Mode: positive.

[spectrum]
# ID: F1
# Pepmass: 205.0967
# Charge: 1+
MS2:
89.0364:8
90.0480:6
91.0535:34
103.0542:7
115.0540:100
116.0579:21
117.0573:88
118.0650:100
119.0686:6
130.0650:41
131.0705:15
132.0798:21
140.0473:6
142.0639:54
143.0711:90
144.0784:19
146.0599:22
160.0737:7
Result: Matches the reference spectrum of Tryptophan. Formula C11H12N2O2, ion [M+H]+, structure NC(Cc1c[nH]c2ccccc12)C(=O)O. Compound class: Indoles and derivatives. Eluted at 140 s.

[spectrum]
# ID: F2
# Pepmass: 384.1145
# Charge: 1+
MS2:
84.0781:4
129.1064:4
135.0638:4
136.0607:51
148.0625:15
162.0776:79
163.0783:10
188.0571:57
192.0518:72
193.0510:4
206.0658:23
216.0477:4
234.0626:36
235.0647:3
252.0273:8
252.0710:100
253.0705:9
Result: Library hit: S-N6-succinyladenosine; C14H17N5O8; [M+H]+; O=C(O)CC(Nc1ncnc2c1ncn2C1OC(CO)C(O)C1O)C(=O)O. Regioisomers cannot be ruled out by MS2. Compound class: Purine nucleosides. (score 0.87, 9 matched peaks). Eluted at 142 s.

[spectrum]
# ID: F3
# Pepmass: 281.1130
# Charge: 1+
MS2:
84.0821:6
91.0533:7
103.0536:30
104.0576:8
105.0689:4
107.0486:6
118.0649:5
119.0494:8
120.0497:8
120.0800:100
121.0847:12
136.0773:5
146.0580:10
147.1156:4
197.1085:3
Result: Ion C13H17N2O5+, likely [M+H]+ of C13H16N2O5; structure open. Likely class: Carboxylic acids and derivatives. Eluted at 145 s.
Structure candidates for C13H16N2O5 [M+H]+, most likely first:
H-phe-asp-oh, NC(Cc1ccccc1)C(=O)NC(CC(=O)O)C(=O)O, p=0.23
Asp-Phe, NC(CC(=O)O)C(=O)NC(Cc1ccccc1)C(=O)O, p=0.04
CC(NC(=O)NC(Cc1ccccc1)C(=O)O)C(=O)O (in silico), p=0.03
other, p=0.70

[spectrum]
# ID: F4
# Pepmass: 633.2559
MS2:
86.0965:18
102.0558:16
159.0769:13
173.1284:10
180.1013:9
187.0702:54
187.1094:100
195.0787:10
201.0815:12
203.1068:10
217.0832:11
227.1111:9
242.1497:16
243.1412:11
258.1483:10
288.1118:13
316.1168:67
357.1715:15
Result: Unknown. Eluted at 169 s.

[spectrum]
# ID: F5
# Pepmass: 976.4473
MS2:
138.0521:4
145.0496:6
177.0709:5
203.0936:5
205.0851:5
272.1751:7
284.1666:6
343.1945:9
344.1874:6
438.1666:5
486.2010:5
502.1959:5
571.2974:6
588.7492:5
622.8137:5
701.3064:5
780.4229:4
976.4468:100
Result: No annotation. Eluted at 179 s.

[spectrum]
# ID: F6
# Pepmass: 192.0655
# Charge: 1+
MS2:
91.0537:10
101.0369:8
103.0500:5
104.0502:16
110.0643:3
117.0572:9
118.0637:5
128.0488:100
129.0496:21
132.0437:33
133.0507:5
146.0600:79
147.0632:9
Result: (2-oxo-2,3-dihydro-1H-indol-3-yl)acetic acid, C10H9NO3, [M+H]+, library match (level 2). SMILES c12ccccc1C(CC(=O)O)C(=O)N2 Alternative with the same formula: 2-oxo-1,2,3,4-tetrahydroquinoline-4-carboxylic acid (O=C1CC(C(=O)O)c2ccccc2N1). Compound class: Organoheterocyclic compounds / Indoles and derivatives. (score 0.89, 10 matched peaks). Eluted at 191 s.

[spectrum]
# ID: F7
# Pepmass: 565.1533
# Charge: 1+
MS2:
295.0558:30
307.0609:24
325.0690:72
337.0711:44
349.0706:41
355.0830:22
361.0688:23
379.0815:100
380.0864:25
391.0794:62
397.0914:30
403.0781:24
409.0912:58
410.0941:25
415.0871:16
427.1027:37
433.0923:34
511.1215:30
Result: C26H28O14, seen as [M+H]+. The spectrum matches Isoschaftoside, O=c1cc(-c2ccc(O)cc2)oc2c(C3OC(CO)C(O)C(O)C3O)c(O)c(C3OCC(O)C(O)C3O)c(O)c12 (MSI level 2). A positional isomer or stereoisomer could give the same spectrum. Compound class: Phenylpropanoids and polyketides > Flavonoids. Eluted at 199 s.

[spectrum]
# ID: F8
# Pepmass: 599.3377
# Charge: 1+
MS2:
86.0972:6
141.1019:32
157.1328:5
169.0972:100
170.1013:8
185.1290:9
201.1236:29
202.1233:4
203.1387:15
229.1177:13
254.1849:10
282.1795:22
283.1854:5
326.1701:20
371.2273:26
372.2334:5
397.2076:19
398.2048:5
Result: Ion C27H47N6O9+, likely [M+H]+ of C27H46N6O9; structure open. Likely class: Polypeptides. Eluted at 214 s.

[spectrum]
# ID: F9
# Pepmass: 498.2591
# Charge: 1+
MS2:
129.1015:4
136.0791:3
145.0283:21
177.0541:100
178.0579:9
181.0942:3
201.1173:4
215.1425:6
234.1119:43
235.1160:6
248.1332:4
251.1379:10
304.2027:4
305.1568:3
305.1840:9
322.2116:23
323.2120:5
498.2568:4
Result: [M+H]+ of C27H35N3O6. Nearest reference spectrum Di-feruloyl-spermidine, COc1cc(C=CC(=O)NCCCCNCCCNC(=O)C=Cc2ccc(O)c(OC)c2)ccc1O; the fit is partial, so an isomer is as likely. Compound class: Phenols. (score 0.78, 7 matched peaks). Eluted at 230 s.

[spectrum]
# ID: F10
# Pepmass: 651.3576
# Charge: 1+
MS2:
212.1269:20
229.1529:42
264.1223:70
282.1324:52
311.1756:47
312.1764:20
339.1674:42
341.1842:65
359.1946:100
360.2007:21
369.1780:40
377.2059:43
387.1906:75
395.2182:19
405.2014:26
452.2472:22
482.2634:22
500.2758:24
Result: Ion C32H51N4O10+, likely [M+H]+ of C32H50N4O10; structure open. Likely class: Carboxylic acids and derivatives. Eluted at 241 s.
Structure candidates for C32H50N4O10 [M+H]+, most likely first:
CC(C)CC(NC(=O)C(Cc1ccccc1)NCC(=O)C(O)C(O)C(O)CO)C(=O)NC(CC(C)C)C(=O)N1CCCC1C(=O)O (in silico), p=0.18
other, p=0.82

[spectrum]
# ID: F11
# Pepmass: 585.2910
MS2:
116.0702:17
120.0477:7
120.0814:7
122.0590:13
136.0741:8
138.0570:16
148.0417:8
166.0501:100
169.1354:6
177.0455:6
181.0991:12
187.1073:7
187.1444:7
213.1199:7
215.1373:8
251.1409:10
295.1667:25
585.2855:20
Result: Not annotated. Eluted at 241 s.

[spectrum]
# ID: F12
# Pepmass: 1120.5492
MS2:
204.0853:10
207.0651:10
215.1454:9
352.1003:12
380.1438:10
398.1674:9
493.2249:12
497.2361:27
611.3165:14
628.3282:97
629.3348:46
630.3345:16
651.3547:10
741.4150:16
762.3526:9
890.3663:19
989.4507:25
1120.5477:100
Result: Unknown. Eluted at 244 s.

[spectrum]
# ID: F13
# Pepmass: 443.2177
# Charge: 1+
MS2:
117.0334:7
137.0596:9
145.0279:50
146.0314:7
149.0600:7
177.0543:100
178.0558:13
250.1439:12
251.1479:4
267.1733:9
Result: The ion is C24H31N2O6+. Likely class: Cinnamic acids and derivatives. Eluted at 250 s.

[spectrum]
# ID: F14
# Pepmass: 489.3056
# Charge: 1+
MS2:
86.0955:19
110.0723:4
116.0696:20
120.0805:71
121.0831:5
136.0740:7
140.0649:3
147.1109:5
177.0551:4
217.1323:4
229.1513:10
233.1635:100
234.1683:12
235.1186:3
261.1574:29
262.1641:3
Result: The ion is C26H41N4O5+. Likely class: Polypeptides. Eluted at 251 s.

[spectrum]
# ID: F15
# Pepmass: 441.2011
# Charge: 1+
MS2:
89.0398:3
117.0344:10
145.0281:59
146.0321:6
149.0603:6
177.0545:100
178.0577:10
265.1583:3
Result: [M+H]+ of C24H28N2O6. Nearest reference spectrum Diferuloyl putrescine, COc1cc(C=CC(=O)NCCCCNC(=O)C=Cc2ccc(O)c(OC)c2)ccc1O; the fit is partial, so an isomer is as likely. Class: Phenols. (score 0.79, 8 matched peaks). Eluted at 256 s.

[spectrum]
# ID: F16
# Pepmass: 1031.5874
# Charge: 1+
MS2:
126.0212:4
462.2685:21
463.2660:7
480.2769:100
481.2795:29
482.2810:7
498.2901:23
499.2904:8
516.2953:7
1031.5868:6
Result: The ion is C52H91N2O14S2+. Likely class: Steroids and steroid derivatives. Eluted at 257 s.
Structure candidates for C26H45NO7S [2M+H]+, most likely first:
taurohyocholic acid, CC(CCC(=O)NCCS(=O)(=O)O)C1CCC2C3C(O)C(O)C4CC(O)CCC4(C)C3CCC12C, p=0.30
other, p=0.70

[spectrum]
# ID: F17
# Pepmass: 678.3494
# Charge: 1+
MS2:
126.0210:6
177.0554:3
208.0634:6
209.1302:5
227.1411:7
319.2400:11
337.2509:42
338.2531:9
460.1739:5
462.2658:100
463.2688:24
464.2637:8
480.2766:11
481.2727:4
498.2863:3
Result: Ion C32H56NO12S+, likely [M+H]+ of C32H55NO12S; structure open. Likely class: Steroids and steroid derivatives. Eluted at 262 s.
Structure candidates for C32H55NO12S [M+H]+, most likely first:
CC(CCC(=O)NCCS(=O)(=O)O)C1CCC2C3C(O)CC4CC(OC5OC(CO)C(O)C(O)C5O)CCC4(C)C3CC(O)C12C, p=0.43
other, p=0.57

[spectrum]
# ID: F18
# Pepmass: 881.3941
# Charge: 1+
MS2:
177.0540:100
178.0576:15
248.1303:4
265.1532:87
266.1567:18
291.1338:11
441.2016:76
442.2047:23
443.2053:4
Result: The ion is C48H57N4O12+. Eluted at 263 s.

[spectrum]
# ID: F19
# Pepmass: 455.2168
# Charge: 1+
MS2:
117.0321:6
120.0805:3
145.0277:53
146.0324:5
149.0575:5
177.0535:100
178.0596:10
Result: The ion is C25H31N2O6+. Likely class: Cinnamic acids and derivatives. Eluted at 271 s.

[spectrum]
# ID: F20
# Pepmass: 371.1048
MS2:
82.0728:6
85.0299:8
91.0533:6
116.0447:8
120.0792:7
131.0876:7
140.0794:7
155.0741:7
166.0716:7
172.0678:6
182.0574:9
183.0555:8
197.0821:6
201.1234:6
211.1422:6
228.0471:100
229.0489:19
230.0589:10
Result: No annotation. Eluted at 304 s.

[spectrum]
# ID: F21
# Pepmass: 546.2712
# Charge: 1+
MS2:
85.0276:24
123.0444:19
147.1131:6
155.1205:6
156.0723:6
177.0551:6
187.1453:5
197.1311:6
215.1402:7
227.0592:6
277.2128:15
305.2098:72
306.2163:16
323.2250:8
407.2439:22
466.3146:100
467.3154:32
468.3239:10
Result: Ion C26H44NO9S+, likely [M+H]+ of C26H43NO9S; structure open. Eluted at 314 s.
Structure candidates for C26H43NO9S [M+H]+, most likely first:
C[N+](C)(C)CC(CC(=O)[O-])OC(=O)CCCCCCCCCCCCc1cc(O)cc(OS(=O)(=O)O)c1 (in silico), p=0.22
other, p=0.78

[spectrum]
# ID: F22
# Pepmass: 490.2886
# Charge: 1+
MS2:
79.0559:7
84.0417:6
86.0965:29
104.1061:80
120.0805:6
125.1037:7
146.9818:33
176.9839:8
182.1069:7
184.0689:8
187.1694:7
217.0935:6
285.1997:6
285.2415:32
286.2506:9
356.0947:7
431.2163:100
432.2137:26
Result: Level 3: C22H46NO7P | [M+Na]+ | LPC 14:0 or isomer. Branching and the place of the chain on the backbone are not determined. (lysophosphatidylcholine). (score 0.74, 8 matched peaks). Eluted at 363 s.

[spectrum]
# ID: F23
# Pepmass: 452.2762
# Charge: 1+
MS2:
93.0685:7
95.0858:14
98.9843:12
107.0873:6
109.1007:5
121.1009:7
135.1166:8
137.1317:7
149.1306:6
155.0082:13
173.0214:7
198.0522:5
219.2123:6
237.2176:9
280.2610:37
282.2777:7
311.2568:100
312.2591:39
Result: Level 3: LPE 16:1 | C21H42NO7P | [M+H]+. Double-bond position and branching are not determined. Eluted at 371 s.

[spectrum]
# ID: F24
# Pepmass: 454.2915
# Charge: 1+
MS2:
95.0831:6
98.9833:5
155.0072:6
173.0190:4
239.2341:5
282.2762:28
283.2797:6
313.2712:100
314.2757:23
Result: Level 3: LPE 16:0 | C21H44NO7P | [M+H]+. Eluted at 394 s.

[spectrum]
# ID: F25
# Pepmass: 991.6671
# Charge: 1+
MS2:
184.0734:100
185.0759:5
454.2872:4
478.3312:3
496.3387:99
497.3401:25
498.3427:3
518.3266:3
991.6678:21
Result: The ion is C48H101N2O14P2+. Likely class: Glycerophospholipids. Eluted at 394 s.

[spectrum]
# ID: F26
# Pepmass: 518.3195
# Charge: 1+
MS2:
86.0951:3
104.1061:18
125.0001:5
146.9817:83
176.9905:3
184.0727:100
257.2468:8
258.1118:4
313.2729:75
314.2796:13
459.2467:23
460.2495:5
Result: The ion is C24H50NNaO7P+. Likely class: Glycerophospholipids. Eluted at 395 s.

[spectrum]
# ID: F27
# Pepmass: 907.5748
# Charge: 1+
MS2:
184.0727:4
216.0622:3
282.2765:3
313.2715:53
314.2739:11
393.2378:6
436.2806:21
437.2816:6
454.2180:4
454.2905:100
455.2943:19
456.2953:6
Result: The ion is C42H89N2O14P2+. Likely class: Glycerophospholipids. Eluted at 395 s.

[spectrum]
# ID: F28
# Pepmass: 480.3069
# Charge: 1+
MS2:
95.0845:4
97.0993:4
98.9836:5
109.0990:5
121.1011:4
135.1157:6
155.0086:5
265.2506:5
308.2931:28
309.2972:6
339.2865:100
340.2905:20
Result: Fragments are those of a lysophosphatidylethanolamine. Mass fits LPE 18:1, C23H46NO7P, as [M+H]+. Eluted at 403 s.

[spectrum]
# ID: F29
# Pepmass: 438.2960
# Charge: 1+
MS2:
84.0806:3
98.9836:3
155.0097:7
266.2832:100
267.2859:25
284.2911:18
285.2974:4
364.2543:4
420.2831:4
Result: C21H44NO6P, seen as [M+H]+: LPE O-16:1. Double-bond position and branching are not determined. Compound class: ether lysophosphatidylethanolamine. Eluted at 404 s.

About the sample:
Organism or sample type: Mus musculus
MS platform: maXis
Study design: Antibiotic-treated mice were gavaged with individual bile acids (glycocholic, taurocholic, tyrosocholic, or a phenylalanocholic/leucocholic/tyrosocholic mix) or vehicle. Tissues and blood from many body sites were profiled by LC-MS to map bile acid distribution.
Sample metadata: method: C18 reverse phase, ESI positive, maXis Impact HD; treatment: gavage of Tyrosocholic acid; background: antibiotic treated (ampicillin, vancomycin, neomycin, metronidazole); material: colon; health: healthy; extract: methanol-water (7:3)
Study: Antibiotic Mice All Tissue
Tags: Antibiotics, Bile Acids, Mice tissue
Repository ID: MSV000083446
